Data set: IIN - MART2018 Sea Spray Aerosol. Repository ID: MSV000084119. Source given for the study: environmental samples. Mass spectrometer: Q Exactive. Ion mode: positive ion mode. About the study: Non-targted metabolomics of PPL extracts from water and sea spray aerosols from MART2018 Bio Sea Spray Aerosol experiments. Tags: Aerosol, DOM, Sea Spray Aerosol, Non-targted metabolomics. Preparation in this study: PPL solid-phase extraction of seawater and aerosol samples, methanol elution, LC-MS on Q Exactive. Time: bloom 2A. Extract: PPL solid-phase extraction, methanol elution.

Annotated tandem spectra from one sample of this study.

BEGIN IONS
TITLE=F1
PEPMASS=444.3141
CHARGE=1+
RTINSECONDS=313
80.0541 31
87.0436 157 C4H7O2+
89.0592 999 C4H9O2+
101.0592 88 C5H9O2+
102.0670 29
103.0384 206 C4H7O3+
103.0748 375 C5H11O2+
107.0696 28
117.0904 59 C6H13O2+
131.0694 36
133.0851 503 C6H13O3+
147.1007 309 C7H15O3+
161.1164 69 C8H17O3+
177.1112 88 C8H17O4+
191.1266 99 C9H19O4+
205.1422 57 C10H21O4+
427.2885 66 C20H43O9+ (loss of NH3)
444.3170 90 C20H46NO9+ precursor
END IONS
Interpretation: C20H46NO9+; most likely C20H42O9 as [M+NH4]+. No structure assigned. Class: Organooxygen compounds. (p = 0.93)

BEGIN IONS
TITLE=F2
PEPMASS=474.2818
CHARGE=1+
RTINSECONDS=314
79.0539 15 C6H7+
87.0437 33 C4H7O2+
89.0592 177
101.0588 23 C5H9O2+
103.0385 21 C4H7O3+
107.0850 16 C8H11+
124.0750 15 C7H10NO+
133.0852 106
148.0744 19 C9H10NO+
177.1115 20
178.1214 17 C11H16NO+
190.1215 16 C12H16NO+
230.1529 17 C15H20NO+
248.1633 73 C15H22NO2+
260.1631 17 C16H22NO2+
412.2814 18 C26H38NO3+ (loss of CH2O3)
414.2612 123 C25H36NO4+ (loss of C2H4O2)
474.2820 999 C27H40NO6+ precursor
END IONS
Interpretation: Ion formula probably C27H40NO6+. (p = 0.86)

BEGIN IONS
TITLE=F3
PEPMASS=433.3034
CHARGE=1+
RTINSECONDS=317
79.0539 11 C6H7+
93.0693 20 C7H9+
95.0487 11 C6H7O+
96.0803 11 C6H10N+
98.0595 61 C5H8NO+
109.1008 12 C8H13+
114.0907 43 C6H12NO+
121.1005 12 C9H13+
131.0848 10 C10H11+
131.1170 22 C6H15N2O+
164.1061 251 C10H14NO+
166.1216 18 C10H16NO+
176.1060 31 C11H14NO+
178.1215 15 C11H16NO+
291.1610 33
397.2828 47 C25H37N2O2+ (loss of 2 H2O)
415.2937 159 C25H39N2O3+ (loss of H2O)
433.3037 999 C25H41N2O4+ precursor
END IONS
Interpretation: Ion formula C25H41N2O4+; adduct and structure open. (p = 1.00)

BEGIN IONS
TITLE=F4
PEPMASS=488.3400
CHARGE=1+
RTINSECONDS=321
87.0436 101 C4H7O2+
89.0592 999 C4H9O2+
101.0591 123 C5H9O2+
103.0747 372 C5H11O2+
107.0697 25
117.0901 32
129.0901 20
131.0695 28
133.0851 570 C6H13O3+
145.0850 30
147.1006 366 C7H15O3+
161.1163 62 C8H17O3+
177.1110 79 C8H17O4+
191.1266 133 C9H19O4+
205.1421 67 C10H21O4+
235.1526 23
249.1683 29
471.3139 64 C22H47O10+ (loss of NH3)
END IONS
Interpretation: C22H50NO10+; most likely C22H46O10 as [M+NH4]+. No structure assigned. Class: Organooxygen compounds. (p = 0.96).
Chance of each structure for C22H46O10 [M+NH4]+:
- CCCOCCOCCOCCOCCOCCOCCOCCOCCOCCOC, p=0.28
- COCCOCCOCCOCCOCCOCCOCCOCCOCCOC(C)C, p=0.11
- not listed, p=0.61

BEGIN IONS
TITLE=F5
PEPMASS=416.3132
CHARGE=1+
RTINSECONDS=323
120.0802 8
158.0954 8
160.1112 44 C11H14N+
184.1111 18 C13H14N+
186.1267 224 C13H16N+
188.1422 26 C13H18N+
198.1263 8
200.1419 14 C14H18N+
211.1342 8
212.1420 24 C15H18N+
214.1579 12 C15H20N+
215.1658 16
226.1579 102 C16H20N+
228.1738 17 C16H22N+
354.2767 18 C24H36NO+ (loss of C2H6O2)
380.2925 21 C26H38NO+ (loss of 2 H2O)
398.3042 20
416.3142 999 C26H42NO3+ precursor
END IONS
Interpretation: Ion formula C26H42NO3+; adduct and structure open. (p = 0.99)

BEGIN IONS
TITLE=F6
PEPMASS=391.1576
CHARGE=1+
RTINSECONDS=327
117.0539 100 C5H9O3+
149.0226 130 C8H5O3+
159.0643 999 C7H11O4+
275.1109 123 C12H19O7+
END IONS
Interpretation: Formula only (level 4): C17H26O10, [M+H]+.

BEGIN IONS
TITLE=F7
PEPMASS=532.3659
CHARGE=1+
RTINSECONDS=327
87.0436 125 C4H7O2+
89.0592 999 C4H9O2+
101.0591 120 C5H9O2+
103.0747 288 C5H11O2+
107.0697 21
117.0900 21
131.0695 35
133.0851 599 C6H13O3+
145.0487 23
145.0850 30
147.1006 291 C7H15O3+
161.1163 38
177.1110 98 C8H17O4+
191.1265 122 C9H19O4+
205.1421 43 C10H21O4+
235.1524 23
249.1684 23
515.3398 37
END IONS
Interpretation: C24H54NO11+; most likely C24H50O11 as [M+NH4]+. No structure assigned. Class: Organooxygen compounds. (p = 0.97).
Chance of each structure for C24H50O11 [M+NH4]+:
- COCCOCCOCCOCCOCCOCCOCCOCCOCCOCCOC(C)C, p=0.11
- not listed, p=0.89

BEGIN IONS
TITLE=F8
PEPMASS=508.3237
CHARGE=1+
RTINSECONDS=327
81.0332 12
81.0695 16
82.0647 12
91.0536 13
93.0693 32 C7H9+
109.0642 13
110.0957 561 C7H12N+
150.1268 16
416.3131 42 C26H42NO3+ (loss of C2H4O4)
434.3236 111 C26H44NO4+ (loss of C2H2O3)
454.2923 20
472.3026 156 C28H42NO5+ (loss of 2 H2O)
490.3133 537 C28H44NO6+ (loss of H2O)
508.3238 999 C28H46NO7+ precursor
END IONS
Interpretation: Ion formula C28H46NO7+; adduct and structure open. (p = 1.00)

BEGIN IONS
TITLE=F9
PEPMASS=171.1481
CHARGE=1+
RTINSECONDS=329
83.0851 115 C6H11+ (loss of C3H8N2O)
89.0704 702 C3H9N2O+ (loss of C6H10)
154.1217 40 C9H16NO+ (loss of NH3)
171.1481 999 C9H19N2O+ precursor
END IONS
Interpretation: C9H19N2O+; most likely C9H18N2O as [M+H]+. No structure assigned. (p = 0.94).
Chance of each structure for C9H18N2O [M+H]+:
- 2-amino-N-cyclohexylpropanamide, CC(N)C(=O)NC1CCCCC1, p=0.08
- 2-(methylamino)-N-(1-methylcyclopentyl)acetamide, CNCC(=O)NC1(C)CCCC1, p=0.04
- 1-Cyclohexyl-3-ethylurea, CCNC(=O)NC1CCCCC1, p=0.04
- not listed, p=0.84

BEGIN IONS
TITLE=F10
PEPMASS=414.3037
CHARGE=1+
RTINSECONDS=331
87.0436 64 C4H7O2+
89.0592 694 C4H9O2+
101.0591 187 C5H9O2+
103.0747 999 C5H11O2+
115.0746 53 C6H11O2+
117.0903 305 C6H13O2+
133.0851 44 C6H13O3+
147.1006 421 C7H15O3+
161.1163 371 C8H17O3+
175.1321 78 C9H19O3+
205.1423 184 C10H21O4+
219.1580 110 C11H23O4+
223.1528 51 C10H23O5+
263.1841 51
281.1942 48 C13H29O6+
339.2349 46 C16H35O7+ (loss of C3H9NO)
397.2773 231 C19H41O8+ (loss of NH3)
414.3003 234 C19H44NO8+ precursor
END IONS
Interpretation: C19H44NO8+; most likely C19H40O8 as [M+NH4]+. No structure assigned. Class: Organooxygen compounds. (p = 0.93)

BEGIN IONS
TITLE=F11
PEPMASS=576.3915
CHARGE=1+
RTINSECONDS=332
85.0644 58 C5H9O+
87.0436 149 C4H7O2+
89.0592 999 C4H9O2+
101.0591 106 C5H9O2+
103.0383 55 C4H7O3+
103.0747 250 C5H11O2+
107.0696 27
131.0695 34
133.0850 556 C6H13O3+
145.0851 33
147.1006 257 C7H15O3+
161.1163 29
177.1110 111 C8H17O4+
191.1265 106 C9H19O4+
205.1420 31
235.1525 26
559.3641 25
576.3845 35
END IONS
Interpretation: C26H58NO12+; most likely C26H54O12 as [M+NH4]+. No structure assigned. Class: Organooxygen compounds. (p = 0.95).
Chance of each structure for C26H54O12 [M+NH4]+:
- COCCOCCOCCOCCOCCOCCOCCOCCOCCOCCOCCOC(C)C, p=0.21
- CCCOCCOCCOCCOCCOCCOCCOCCOCCOCCOCCOCCOC, p=0.09
- CCCOCCOCCOCCOCC(COCCOCCOCCOC)OCCOCCOCCOC, p=0.04
- not listed, p=0.66

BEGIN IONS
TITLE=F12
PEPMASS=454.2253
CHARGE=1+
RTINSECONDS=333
85.0643 256 C5H9O+
89.0591 858 C4H9O2+
96.0799 223
100.1115 440
117.0538 667 C5H9O3+
128.0698 328
133.0852 457 C6H13O3+
159.0643 937 C7H11O4+
182.1528 356 C11H20NO+
210.1475 999 C12H20NO2+
233.1003 296 C10H17O6+
268.2134 215
275.1109 303 C12H19O7+
326.2782 226
331.7445 259
340.2582 272
403.7881 269
436.3085 273
END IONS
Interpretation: Ion formula C19H36NO11+; adduct and structure open. (p = 0.98)

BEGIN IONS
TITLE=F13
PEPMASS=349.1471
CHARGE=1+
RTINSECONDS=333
75.0438 56 C3H7O2+
85.0279 41 C4H5O2+
113.0590 169 C6H9O2+
117.0538 999 C5H9O3+
131.0694 36
159.0642 110 C7H11O4+
171.0641 42 C8H11O4+
173.0799 136 C8H13O4+
191.0901 101 C8H15O5+
233.1004 112 C10H17O6+
END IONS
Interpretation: Ion formula probably C15H25O9+. (p = 0.85)

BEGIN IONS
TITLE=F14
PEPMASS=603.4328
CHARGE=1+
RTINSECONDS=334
89.0591 29
96.0801 29 C6H10N+
105.0692 26 C8H9+
107.0848 26 C8H11+
125.0953 32 C8H13O+
133.1003 32 C10H13+
140.1058 31 C8H14NO+
168.1371 33 C10H18NO+
186.1476 218 C10H20NO2+
246.2202 78 C17H28N+
264.2305 208 C17H30NO+
321.2518 21 C19H33N2O2+
508.3752 65 C33H50NO3+ (loss of C2H9NO3)
525.4020 95 C33H53N2O3+ (loss of C2H6O3)
526.3850 58 C33H52NO4+ (loss of C2H7NO2)
543.4119 347 C33H55N2O4+ (loss of C2H4O2)
559.3342 129
603.4342 999 C35H59N2O6+ precursor
END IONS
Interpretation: Ion formula C35H59N2O6+; adduct and structure open. (p = 0.97)

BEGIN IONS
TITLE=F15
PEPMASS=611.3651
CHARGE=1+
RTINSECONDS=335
89.0596 52
93.0694 40 C7H9+
95.0486 44 C6H7O+
107.0847 61 C8H11+
110.0957 999 C7H12N+
135.0797 171 C9H11O+
138.1268 73 C9H16N+
150.1268 57 C10H16N+
152.1059 58 C9H14NO+
230.1520 96 C15H20NO+
244.1680 58 C16H22NO+
272.1635 95 C17H22NO2+
288.1935 53 C18H26NO2+
415.2553 40 C24H35N2O4+
422.2660 162 C27H36NO3+
440.2754 77 C27H38NO4+
575.3445 47 C35H47N2O5+ (loss of 2 H2O)
593.3542 441 C35H49N2O6+ (loss of H2O)
END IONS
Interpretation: Formula C35H50N2O7 ([M+H]+), rings plus double bonds: 12. No structure assigned.

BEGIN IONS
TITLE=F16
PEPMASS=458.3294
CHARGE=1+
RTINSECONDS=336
87.0436 90 C4H7O2+
89.0592 905 C4H9O2+
101.0591 243 C5H9O2+
103.0747 999 C5H11O2+
115.0746 112 C6H11O2+
117.0902 253 C6H13O2+
133.0850 219 C6H13O3+
147.1006 464 C7H15O3+
161.1163 336 C8H17O3+
175.1318 46 C9H19O3+
191.1265 93 C9H19O4+
205.1421 215 C10H21O4+
219.1580 95 C11H23O4+
223.1529 44 C10H23O5+
249.1682 47 C12H25O5+
263.1837 64
383.2617 59 C18H39O8+ (loss of C3H9NO)
441.3033 165 C21H45O9+ (loss of NH3)
END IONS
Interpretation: C21H48NO9+; most likely C21H44O9 as [M+NH4]+. No structure assigned. Class: Organooxygen compounds. (p = 0.92)

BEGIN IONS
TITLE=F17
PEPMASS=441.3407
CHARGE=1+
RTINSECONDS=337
89.0591 368
100.1114 223 C6H14N+
103.0746 336 C5H11O2+
128.0698 163 C6H10NO2+
147.1006 135 C7H15O3+
170.1527 478 C10H20NO+
182.1527 231 C11H20NO+
198.1475 959 C11H20NO2+
209.1636 207 C12H21N2O+
210.1474 999 C12H20NO2+
227.1741 159 C12H23N2O2+
244.2004 297 C12H26N3O2+
297.2516 223 C17H33N2O2+
314.2780 236 C17H36N3O2+
337.2103 221
354.2365 153 C18H32N3O4+ (loss of C5H13N)
424.3142 436 C23H42N3O4+ (loss of NH3)
441.3426 673 C23H45N4O4+ precursor
END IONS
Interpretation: C23H45N4O4+; most likely C23H44N4O4 as [M+H]+. No structure assigned. (p = 0.96)

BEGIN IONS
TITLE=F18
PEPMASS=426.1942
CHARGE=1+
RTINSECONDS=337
100.1114 74
111.0433 39
113.0589 80 C6H9O2+
117.0538 482 C5H9O3+
128.0697 36
159.0642 999 C7H11O4+
171.0640 95 C8H11O4+
173.0797 96 C8H13O4+
182.1525 60 C11H20NO+
191.0901 35
209.1636 32
210.1476 113 C12H20NO2+
233.1004 140 C10H17O6+
275.1106 125 C12H19O7+
289.1261 96 C13H21O7+
326.2786 23
349.1469 50 C15H25O9+ (loss of C2H7NO2)
391.1570 42 C17H27O10+ (loss of H2O + NH3)
END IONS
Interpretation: C17H32NO11+; most likely C17H28O11 as [M+NH4]+. No structure assigned. (p = 0.97)

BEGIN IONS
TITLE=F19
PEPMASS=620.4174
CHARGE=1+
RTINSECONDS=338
85.0644 21
87.0435 156 C4H7O2+
89.0591 999 C4H9O2+
101.0591 109 C5H9O2+
103.0383 34
103.0746 207 C5H11O2+
107.0696 26
129.0899 26
131.0692 40 C6H11O3+
133.0850 543 C6H13O3+
145.0850 25
147.1005 211 C7H15O3+
177.1109 122 C8H17O4+
191.1264 90 C9H19O4+
205.1420 22
603.3920 20
620.4243 36 C28H62NO13+ precursor
END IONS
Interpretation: C28H62NO13+; most likely C28H58O13 as [M+NH4]+. No structure assigned. Class: Organooxygen compounds. (p = 0.97)

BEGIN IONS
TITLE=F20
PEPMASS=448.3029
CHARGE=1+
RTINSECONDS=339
81.0695 20
83.0850 23
87.0436 24
89.0591 108
93.0694 38
95.0850 20
110.0957 29
117.0538 22
128.1061 999 C7H14NO+
133.0850 58
430.2930 45 C26H40NO4+ (loss of H2O)
448.3030 746 C26H42NO5+ precursor
END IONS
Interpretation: Ion formula C26H42NO5+; adduct and structure open. (p = 0.99)

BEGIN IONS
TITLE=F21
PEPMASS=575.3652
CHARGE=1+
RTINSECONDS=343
84.0803 16
244.1677 31 C16H22NO+
521.3335 44 C32H45N2O4+ (loss of 3 H2O)
539.3441 283 C32H47N2O5+ (loss of 2 H2O)
557.3548 543 C32H49N2O6+ (loss of H2O)
575.3652 999 C32H51N2O7+ precursor
END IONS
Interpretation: Ion formula probably C32H51N2O7+. (p = 0.63)

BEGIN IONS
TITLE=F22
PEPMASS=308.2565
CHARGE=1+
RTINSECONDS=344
84.0438 30
84.0803 67 C5H10N+
86.0595 74 C4H8NO+
87.0435 157 C4H7O2+
98.0594 157 C5H8NO+
102.0542 108 C4H8NO2+
104.0698 715 C4H10NO2+
116.0698 464 C5H10NO2+
152.1058 55 C9H14NO+
166.1579 54 C11H20N+
170.1164 470 C9H16NO2+
172.1320 445 C9H18NO2+
184.1319 220 C10H18NO2+
238.1786 359 C14H24NO2+ (loss of C5H10)
240.1942 921 C14H26NO2+ (loss of C5H8)
308.2562 999 C19H34NO2+ precursor
END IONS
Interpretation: Ion formula C19H34NO2+; adduct and structure open. (p = 1.00)

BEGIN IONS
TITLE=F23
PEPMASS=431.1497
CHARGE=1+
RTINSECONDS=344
113.0589 64 C6H9O2+
117.0537 37 C5H9O3+
159.0643 41 C7H11O4+
164.1059 23
171.0640 36 C8H11O4+
173.0798 60 C8H13O4+
251.0872 22
311.1080 311 C13H20NaO7+
371.1289 644 C15H24NaO9+ (loss of C2H4O2)
431.1496 999 C17H28NaO11+ precursor
END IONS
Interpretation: C17H28NaO11+; most likely C17H28O11 as [M+Na]+. No structure assigned. (p = 0.96).
Chance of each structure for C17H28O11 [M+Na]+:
- CC(=O)OCC(COCC(CO)OCC(COC(C)=O)OC(C)=O)OC(C)=O, p=0.20
- CC(=O)OCC(COCC(O)COCC(COC(C)=O)OC(C)=O)OC(C)=O (in silico), p=0.13
- CC(=O)OCC(COCC(CO)OC(C)=O)OCC(COC(C)=O)OC(C)=O, p=0.09
- not listed, p=0.58

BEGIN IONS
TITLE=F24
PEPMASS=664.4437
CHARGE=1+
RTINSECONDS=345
87.0435 151 C4H7O2+
89.0592 999 C4H9O2+
101.0591 108 C5H9O2+
103.0747 178 C5H11O2+
107.0696 23
129.0902 29
131.0693 41 C6H11O3+
133.0850 625 C6H13O3+
145.0850 23
147.1005 170 C7H15O3+
177.1110 139 C8H17O4+
191.1265 84 C9H19O4+
235.1529 25
END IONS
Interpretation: C30H66NO14+; most likely C30H62O14 as [M+NH4]+. No structure assigned. (p = 0.97)

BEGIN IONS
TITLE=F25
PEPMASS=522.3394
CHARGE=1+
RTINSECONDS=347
79.0540 17
81.0695 41 C6H9+
82.0648 17
84.0804 20 C5H10N+
89.0593 20
93.0693 38 C7H9+
95.0487 22 C6H7O+
95.0852 24 C7H11+
107.0850 18
109.0644 20
110.0957 507 C7H12N+
119.0850 19
135.0797 18
430.3277 43 C27H44NO3+ (loss of C2H4O4)
448.3395 76 C27H46NO4+ (loss of C2H2O3)
486.3185 120 C29H44NO5+ (loss of 2 H2O)
504.3286 426 C29H46NO6+ (loss of H2O)
522.3380 999 C29H48NO7+ precursor
END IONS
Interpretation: Ion formula C29H48NO7+; adduct and structure open. (p = 1.00)

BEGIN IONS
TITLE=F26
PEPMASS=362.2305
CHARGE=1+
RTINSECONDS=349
93.0693 349 C7H9+
95.0848 149 C7H11+
107.0848 182 C8H11+
111.0797 155 C7H11O+
119.0847 146 C9H11+
121.1003 158 C9H13+
136.1111 340 C9H14N+
147.0794 131 C10H11O+
149.0951 137 C10H13O+
150.1267 154 C10H16N+
154.1216 110 C9H16NO+
161.0949 134 C11H13O+
162.1266 171 C11H16N+
174.1265 145 C12H16N+
178.1213 354 C11H16NO+
206.1526 253 C13H20NO+
344.2199 407 C21H30NO3+ (loss of H2O)
362.2301 999 C21H32NO4+ precursor
END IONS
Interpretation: C21H32NO4+; most likely C21H31NO4 as [M+H]+. No structure assigned. (p = 0.83)

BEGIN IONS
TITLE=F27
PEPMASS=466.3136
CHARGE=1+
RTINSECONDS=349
81.0695 54 C6H9+
87.0435 51 C4H7O2+
89.0591 77
95.0849 116 C7H11+
103.0382 108 C4H7O3+
110.0957 390 C7H12N+
113.0954 147 C7H13O+
117.0538 215 C5H9O3+
119.0847 76 C9H11+
138.0904 316 C8H12NO+
141.0900 122 C8H13O2+
156.1009 999 C8H14NO2+
257.1881 66 C18H25O+
275.1987 93 C18H27O2+
293.2093 96 C18H29O3+
430.2925 409 C26H40NO4+ (loss of 2 H2O)
448.3028 323 C26H42NO5+ (loss of H2O)
466.3135 690 C26H44NO6+ precursor
END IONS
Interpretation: Ion formula C26H44NO6+; adduct and structure open. (p = 0.98)

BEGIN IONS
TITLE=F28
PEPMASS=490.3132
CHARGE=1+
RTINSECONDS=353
81.0331 22
81.0694 26
82.0647 23
93.0692 46 C7H9+
110.0956 969 C7H12N+
150.1266 27
416.3128 101 C26H42NO3+ (loss of C2H2O3)
444.3075 20
454.2919 32
462.3179 27
472.3023 393 C28H42NO5+ (loss of H2O)
490.3127 999 C28H44NO6+ precursor
END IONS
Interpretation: Ion formula C28H44NO6+; adduct and structure open. (p = 1.00)

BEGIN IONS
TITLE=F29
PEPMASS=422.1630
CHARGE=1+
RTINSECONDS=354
85.0279 25
113.0226 85 C5H5O3+
117.0538 722 C5H9O3+
159.0642 999 C7H11O4+
183.0641 28
229.0692 125 C10H13O6+
345.1158 50 C15H21O9+ (loss of C2H7NO2)
387.1260 103 C17H23O10+ (loss of H2O + NH3)
END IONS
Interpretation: C17H28NO11+; most likely C17H24O11 as [M+NH4]+. No structure assigned. Class: Glycerolipids. (p = 0.93)
